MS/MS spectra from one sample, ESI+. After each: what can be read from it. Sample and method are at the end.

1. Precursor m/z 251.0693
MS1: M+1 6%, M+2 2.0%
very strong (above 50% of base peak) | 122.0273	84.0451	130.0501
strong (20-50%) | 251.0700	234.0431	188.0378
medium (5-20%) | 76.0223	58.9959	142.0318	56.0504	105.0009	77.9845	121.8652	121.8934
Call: Putatively gamma-Glutamylcysteine (C8H14N2O5S, [M+H]+): NC(CCC(=O)NC(CS)C(=O)O)C(=O)O. Belongs to Carboxylic acids and derivatives. Elutes at 11.3 min.

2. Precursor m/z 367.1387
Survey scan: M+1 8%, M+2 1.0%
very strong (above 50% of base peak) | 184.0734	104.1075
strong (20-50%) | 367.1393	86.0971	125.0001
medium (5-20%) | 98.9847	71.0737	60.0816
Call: Composition C10H29N2O8P2+; not identified further. Another ion of the same compound would help confirm this. Elutes at 12.0 min.

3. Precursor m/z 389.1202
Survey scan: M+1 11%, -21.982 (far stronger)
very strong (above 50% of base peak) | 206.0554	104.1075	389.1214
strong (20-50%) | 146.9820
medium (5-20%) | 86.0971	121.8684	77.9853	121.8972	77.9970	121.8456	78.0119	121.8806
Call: Composition C10H28N2NaO8P2+; not identified further. Another ion of the same compound would help confirm this. Elutes at 12.0 min.

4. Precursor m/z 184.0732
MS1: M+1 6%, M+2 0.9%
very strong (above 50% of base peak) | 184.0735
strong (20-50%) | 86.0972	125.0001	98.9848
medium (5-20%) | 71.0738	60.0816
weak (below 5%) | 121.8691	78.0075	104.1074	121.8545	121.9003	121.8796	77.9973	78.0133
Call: Composition C5H15NO4P+; not identified further. Elutes at 12.1 min.

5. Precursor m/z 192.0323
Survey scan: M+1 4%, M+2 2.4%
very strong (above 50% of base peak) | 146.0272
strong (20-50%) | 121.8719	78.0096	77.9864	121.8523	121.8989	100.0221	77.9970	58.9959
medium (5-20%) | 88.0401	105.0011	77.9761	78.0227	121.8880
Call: Main product ions: 146.0272 C5H8NO2S+, 100.0221 C4H6NS+, 77.9970 C4NO+, 58.9959 C2H3S+. Composition C6H10NO4S+; not identified further. Class: Carboxylic acids and derivatives. Elutes at 12.6 min.
Candidates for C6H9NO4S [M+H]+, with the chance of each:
- 2-methyl-1,3-thiazolidine-2,4-dicarboxylic acid, CC1(C(=O)O)NC(C(=O)O)CS1 (0.24)
- thiomorpholine-3,5-dicarboxylic acid, O=C(O)C1CSCC(C(=O)O)N1 (0.09)
- none of these (0.67)

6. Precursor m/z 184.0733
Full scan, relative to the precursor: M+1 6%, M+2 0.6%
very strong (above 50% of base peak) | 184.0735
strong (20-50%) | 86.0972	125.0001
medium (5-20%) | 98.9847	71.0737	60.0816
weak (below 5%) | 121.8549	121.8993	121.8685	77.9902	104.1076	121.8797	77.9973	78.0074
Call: Composition C5H15NO4P+; not identified further. Elutes at 13.3 min.

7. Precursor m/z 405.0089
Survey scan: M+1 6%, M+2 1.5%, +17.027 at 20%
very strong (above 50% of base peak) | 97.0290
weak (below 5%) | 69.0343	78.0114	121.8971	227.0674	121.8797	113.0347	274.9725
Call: Assigned ions: 113.0347 C4H5N2O2+, 97.0290 C5H5O2+, 69.0343 C4H5O+. Uridine 5'-diphosphate, C9H14N2O12P2, [M+H]+, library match (level 2). SMILES OP(=O)(O)OP(=O)(O)OCC1OC(n2ccc(O)nc2=O)C(O)C1O. Compound class: Nucleosides, nucleotides, and analogues > Pyrimidine nucleotides. Elutes at 13.7 min.

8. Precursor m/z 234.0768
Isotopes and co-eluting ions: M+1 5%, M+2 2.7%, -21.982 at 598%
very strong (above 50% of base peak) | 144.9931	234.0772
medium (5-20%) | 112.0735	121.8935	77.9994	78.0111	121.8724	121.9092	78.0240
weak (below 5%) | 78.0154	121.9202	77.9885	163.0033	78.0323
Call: Composition C7H17NNaO4S+; not identified further. Class: Organic sulfonic acids and derivatives. Another ion of the same compound would help confirm this. Elutes at 23.4 min.

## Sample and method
Species: Mus musculus
Instrument: Thermo Q Exactive HF hybrid Orbitrap
Study design: Mouse pancreatic cancer cells were treated with the glutamine antagonist DON, its pro-drug DRP-104, or vehicle to study effects on cellular metabolism. The design compares treated and vehicle cells by untargeted HILIC LC-MS metabolomics.
Material: cultured cells
Treatment: DRP-104 (sirpiglenastat, DON pro-drug)
Run details: chromatography: HILIC; SeQuant ZIC- pHILIC (150 x 2.1mm, 5um)
Dataset: Targeting Pancreatic Cancer Metabolic Dependencies through Glutamine Antagonism.
Repository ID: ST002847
